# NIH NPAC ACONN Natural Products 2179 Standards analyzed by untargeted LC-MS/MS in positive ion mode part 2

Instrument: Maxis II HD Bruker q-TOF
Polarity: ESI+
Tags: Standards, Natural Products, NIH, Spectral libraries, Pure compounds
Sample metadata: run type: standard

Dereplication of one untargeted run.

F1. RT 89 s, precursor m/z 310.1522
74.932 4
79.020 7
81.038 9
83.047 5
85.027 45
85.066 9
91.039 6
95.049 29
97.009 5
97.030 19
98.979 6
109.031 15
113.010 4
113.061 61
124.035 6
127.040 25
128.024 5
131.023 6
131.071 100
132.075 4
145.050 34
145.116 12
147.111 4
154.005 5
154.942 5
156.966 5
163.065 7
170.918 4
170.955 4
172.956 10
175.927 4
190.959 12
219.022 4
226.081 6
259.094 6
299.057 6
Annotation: C12H24NO8+; most likely C12H20O8 as [M+NH4]+. No structure assigned.

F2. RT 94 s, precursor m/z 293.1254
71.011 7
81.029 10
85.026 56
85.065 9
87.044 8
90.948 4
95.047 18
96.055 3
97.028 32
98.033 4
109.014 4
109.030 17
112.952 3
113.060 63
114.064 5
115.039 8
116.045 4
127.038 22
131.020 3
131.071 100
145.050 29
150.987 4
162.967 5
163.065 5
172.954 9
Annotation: C12H21O8+; most likely C12H20O8 as [M+H]+. No structure assigned.
Candidates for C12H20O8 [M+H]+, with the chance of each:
- CC1(C)COC(=O)C1OC1OC(CO)C(O)C(O)C1O 20%
- none of these 80%

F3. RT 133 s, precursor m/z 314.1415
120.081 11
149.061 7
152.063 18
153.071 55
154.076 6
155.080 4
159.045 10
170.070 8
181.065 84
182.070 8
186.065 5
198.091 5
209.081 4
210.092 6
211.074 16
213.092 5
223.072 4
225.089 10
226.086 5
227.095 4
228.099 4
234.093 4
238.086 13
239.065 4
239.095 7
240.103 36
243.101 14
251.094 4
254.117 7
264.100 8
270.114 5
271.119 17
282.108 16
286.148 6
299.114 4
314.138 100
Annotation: Composition C18H20NO4+; not identified further. Likely class: Amaryllidaceae alkaloids.
Candidates, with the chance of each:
- Tazettine, COC1C=CC23c4cc5c(cc4COC2(O)CN(C)C3C1)OCO5 as [M+H-H2O]+ 30%
- COC1CC23C(=CC1=O)CCN2CCc1cc2c(cc13)OCO2 as [M+H]+ 3%
- none of these 67%

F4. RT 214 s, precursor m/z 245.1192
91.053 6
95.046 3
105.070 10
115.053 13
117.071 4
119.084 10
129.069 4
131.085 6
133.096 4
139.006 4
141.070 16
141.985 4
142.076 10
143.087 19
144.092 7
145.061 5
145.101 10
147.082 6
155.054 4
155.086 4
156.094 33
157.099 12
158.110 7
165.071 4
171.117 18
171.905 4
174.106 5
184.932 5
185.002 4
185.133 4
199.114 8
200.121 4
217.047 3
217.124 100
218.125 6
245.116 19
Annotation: Composition C15H17O3+; not identified further.
Candidates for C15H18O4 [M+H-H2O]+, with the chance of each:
- COc1cc(C(C)=O)c(OC)c2c1OC(C)(C)C=C2 15%
- Cc1cc2c(c(C)c1CC(=O)O)C(=O)C(C)(C)C2O 3%
- none of these 82%

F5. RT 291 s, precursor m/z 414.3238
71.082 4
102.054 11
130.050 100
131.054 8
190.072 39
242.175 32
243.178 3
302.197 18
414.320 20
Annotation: C23H44NO5+; most likely C23H43NO5 as [M+H]+. No structure assigned.

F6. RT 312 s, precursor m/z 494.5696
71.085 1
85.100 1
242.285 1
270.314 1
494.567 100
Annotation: Composition C34H72N+; not identified further. Likely class: Organonitrogen compounds.

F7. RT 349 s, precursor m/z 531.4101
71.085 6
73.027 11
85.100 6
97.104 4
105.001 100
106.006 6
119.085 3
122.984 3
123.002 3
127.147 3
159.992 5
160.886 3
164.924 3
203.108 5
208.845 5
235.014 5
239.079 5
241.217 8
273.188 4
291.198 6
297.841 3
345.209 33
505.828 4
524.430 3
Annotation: C30H59O5S+; most likely C30H58O5S as [M+H]+. No structure assigned. Likely class: Carboxylic acids and derivatives.
Candidates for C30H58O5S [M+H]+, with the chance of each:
- Didodecyl 3,3'-sulphinylbispropionate, CCCCCCCCCCCCOC(=O)CC[S+]([O-])CCC(=O)OCCCCCCCCCCCC 30%
- CCCCCCCCCCCCOC(=O)CCSCCC(=O)OCCCCCCC(O)CCCCC 4%
- CCCCCCCCCCCCOC(=O)CCSCC(O)C(=O)OCCCCCCCCCCCC 3%
- CCCCCCCCCCCCOC(=O)CCSCCC(=O)OCCCCCCCCCCCCO (in silico) 3%
- none of these 60%
